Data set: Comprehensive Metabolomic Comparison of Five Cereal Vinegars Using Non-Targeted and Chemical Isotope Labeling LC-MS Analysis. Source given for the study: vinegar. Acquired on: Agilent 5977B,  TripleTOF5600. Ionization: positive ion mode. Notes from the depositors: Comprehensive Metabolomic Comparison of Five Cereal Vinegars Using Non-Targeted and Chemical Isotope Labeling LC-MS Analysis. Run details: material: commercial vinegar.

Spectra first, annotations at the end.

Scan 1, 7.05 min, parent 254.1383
236.1274 100% "C13H18NO3+ (loss of H2O)", 180.0638 64%, 122.0599 51% "C7H8NO+", 162.0547 13%, 254.1381 11% "C13H20NO4+ (precursor)", 94.0660 7% "C6H8N+", 77.0398 7% "C6H5+"
Scan 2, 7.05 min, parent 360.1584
183.1129 100% "C9H15N2O2+", 150.0581 71% "C5H12NO2S+", 133.0317 53% "C5H9O2S+", 72.0827 46%, 104.0534 35% "C4H10NS+", 84.0461 31%, 138.0908 18% "C8H12NO+", 213.1233 18% "C10H17N2O3+", 56.0524 17%, 217.1299 13%, 144.1029 9% "C7H14NO2+", 229.1382 9% "C11H21N2OS+", 211.1085 8% "C10H15N2O3+", 61.0132 8%
Scan 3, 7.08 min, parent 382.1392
382.1396 100% "C15H25N3NaO5S+ (precursor)", 251.1011 31% "C10H16N2NaO4+", 205.1068 14% "C9H17O5+", 144.0858 11%, 283.1250 8% "C14H21NO3S+•", 269.1051 8%, 267.0071 8% "C8H8N2NaO5S+", 143.0729 8% "C10H9N+•", 221.1011 7%, 172.0448 6%, 144.0754 6% "C3H11N3NaO2+", 180.0416 4%, 233.0862 2% "C10H17O4S+", 121.0733 2% "C5H10N2Na+"
Scan 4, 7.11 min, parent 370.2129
144.0807 100% "C10H10N+", 173.1079 78% "C11H13N2+", 152.1065 21% "C9H14NO+", 198.1119 11% "C10H16NO3+", 159.0975 10%, 324.1578 9%, 143.0781 8%, 170.0520 5%
Scan 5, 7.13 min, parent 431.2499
86.0978 100% "C5H12N+", 261.1469 83% "C11H21N2O5+", 143.1161 52%, 171.0965 39%, 284.1987 28% "C14H26N3O3+", 171.1139 26% "C8H15N2O2+", 144.0807 23% "C10H10N+", 148.0632 22% "C8H8N2O+•", 173.1047 20% "C6H13N4O2+", 385.2268 18%, 413.2447 11%, 239.1809 10%, 69.0737 10%, 281.0804 8%
Scan 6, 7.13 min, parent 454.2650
226.1177 100% "C10H16N3O3+", 436.1753 100%, 339.2024 67% "C16H27N4O4+", 70.0671 36%, 212.0601 28% "C12H8N2O2+•", 198.1260 22%, 454.2617 20%, 392.1846 18%, 168.0683 14% "C11H8N2+•", 229.1522 13%, 166.0521 12% "C11H6N2+•", 97.9930 12%, 263.0719 11%, 418.1994 10%
Scan 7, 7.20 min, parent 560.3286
318.2034 100% "C14H28N3O5+", 219.1336 54% "C9H19N2O4+", 187.1073 42% "C8H15N2O3+", 159.1122 20%, 300.1927 12% "C14H26N3O4+", 72.0822 10%, 132.1010 10%, 173.1299 9% "C8H17N2O2+", 282.1905 6%, 201.1247 5% "C9H17N2O3+"
Scan 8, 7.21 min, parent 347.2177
128.1075 100% "C7H14NO+", 86.0980 80%, 174.1126 49% "C8H16NO3+", 132.1022 33% "C6H14NO2+", 156.1019 26% "C8H14NO2+", 145.0842 12%, 144.0810 10% "C10H10N+", 69.0721 6%
Scan 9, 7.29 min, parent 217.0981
170.0598 100% "C11H8NO+ (loss of CH5NO)", 115.0566 43%, 142.0658 35% "C10H8N+ (loss of C2H5NO2)", 188.0707 27% "C11H10NO2+ (loss of CH3N)", 140.0500 23% "C10H6N+ (loss of C2H7NO2)", 116.0510 14%, 86.0965 4%
Scan 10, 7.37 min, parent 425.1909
389.1703 100% "C20H25N2O6+ (loss of 2 H2O)", 341.1516 82% "C19H21N2O4+ (loss of CH8O4)", 264.1214 46%, 407.1853 39% "C20H27N2O7+ (loss of H2O)", 263.1387 28% "C14H19N2O3+", 213.1252 22% "C10H17N2O3+", 246.1131 21% "C14H16NO3+", 198.0899 20% "C10H14O4+•", 120.0796 16%, 425.1948 16% "C20H29N2O8+ (precursor)", 116.0691 14%, 144.0802 14% "C10H10N+", 91.0551 12% "C7H7+", 202.0880 9% "C12H12NO2+"
Scan 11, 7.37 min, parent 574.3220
213.1233 100% "C10H17N2O3+", 263.1385 17%, 574.3162 14%, 235.1442 13% "C13H19N2O2+", 136.0736 12%, 70.0665 9%, 312.1920 9% "C15H26N3O4+", 116.0718 6% "C5H10NO2+", 362.2097 5% "C19H28N3O4+"
Scan 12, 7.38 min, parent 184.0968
122.0598 100% "C7H8NO+ (loss of C2H6O2)", 67.0576 40%, 108.0803 40% "C7H10N+ (loss of C2H4O3)", 94.0649 38% "C6H8N+ (loss of C3H6O3)", 96.0784 27%, 80.0491 24% "C5H6N+", 138.0911 17% "C8H12NO+ (loss of CH2O2)", 61.0285 16% "C2H5O2+", 136.0750 12% "C8H10NO+ (loss of CH4O2)", 96.0864 11%, 95.0707 11%, 56.9483 9%, 81.0581 9%, 70.0659 8% "C4H8N+"

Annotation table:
1 (254.1383): Likely formula C13H19NO4 ([M+H]+, ion C13H20NO4+).
2 (360.1584): Composition C15H26N3O5S+; not identified further.
Structure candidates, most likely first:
- Glu-Val-Met, CSCCC(NC(=O)C(NC(=O)C(N)CCC(=O)O)C(C)C)C(=O)O as [M+H-H2O]+ (7%)
- CSCCC(NC(=O)C(NC(=O)C1CCC(=O)N1)C(C)C)C(=O)O as [M+H]+ (in silico) (3%)
- something else (90%)
3 (382.1392): Composition C15H25N3NaO5S+; not identified further. Another ion of the same compound would help confirm this.
4 (370.2129): Composition C21H28N3O3+; not identified further. Class: Indoles and derivatives.
5 (431.2499): Likely formula C19H34N4O7 ([M+H]+, ion C19H35N4O7+).
Structure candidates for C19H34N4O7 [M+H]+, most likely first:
- CCC(C)C(NC(=O)CN)C(=O)NC(C(=O)NC(CCC(=O)O)C(=O)O)C(C)CC (in silico) (8%)
- CCC(C)C(NC(=O)CN)C(=O)NC(CC(C)C)C(=O)NC(CCC(=O)O)C(=O)O (in silico) (4%)
- CC(C)CC(N)C(=O)NCC(=O)NC(CC(C)C)C(=O)NC(CCC(=O)O)C(=O)O (4%)
- something else (84%)
6 (454.2650): Likely formula C21H35N5O6 ([M+H]+, ion C21H36N5O6+).
7 (560.3286): Likely formula C25H45N5O9 ([M+H]+, ion C25H46N5O9+). Class: Carboxylic acids and derivatives.
8 (347.2177): Composition C16H31N2O6+; not identified further. Class: Carboxylic acids and derivatives.
Structure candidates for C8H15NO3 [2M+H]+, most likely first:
- N-acetyl-l-leucine, CC(=O)NC(CC(C)C)C(=O)O (30%)
- N-Acetyl-allo-isoleucine, CCC(C)C(NC(C)=O)C(=O)O (5%)
- N-acetyl-d-norleucine, CCCCC(NC(C)=O)C(=O)O (4%)
- something else (61%)
9 (217.0981): Likely formula C12H12N2O2 ([M+H]+, ion C12H13N2O2+).
Structure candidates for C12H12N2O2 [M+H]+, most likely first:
- 2,3,4,5-tetrahydro-1H-pyrido[4,3-b]indole-6-carboxylic acid, O=C(O)c1cccc2c3c([nH]c12)CCNC3 (10%)
- something else (90%)
10 (425.1909): Likely formula C20H28N2O8 ([M+H]+, ion C20H29N2O8+). Class: Carboxylic acids and derivatives.
Structure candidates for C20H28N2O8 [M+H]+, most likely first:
- O=C(CNC(Cc1ccccc1)C(=O)N1CCCC1C(=O)O)C(O)C(O)C(O)CO (in silico) (11%)
- O=C(O)C1CCCN1C(=O)C(Cc1ccccc1)NCC1(O)OC(CO)C(O)C1O (in silico) (4%)
- something else (85%)
11 (574.3220): Likely formula C29H43N5O7 ([M+H]+, ion C29H44N5O7+). Class: Polypeptides.
12 (184.0968): Likely formula C9H13NO3 ([M+H]+, ion C9H14NO3+).
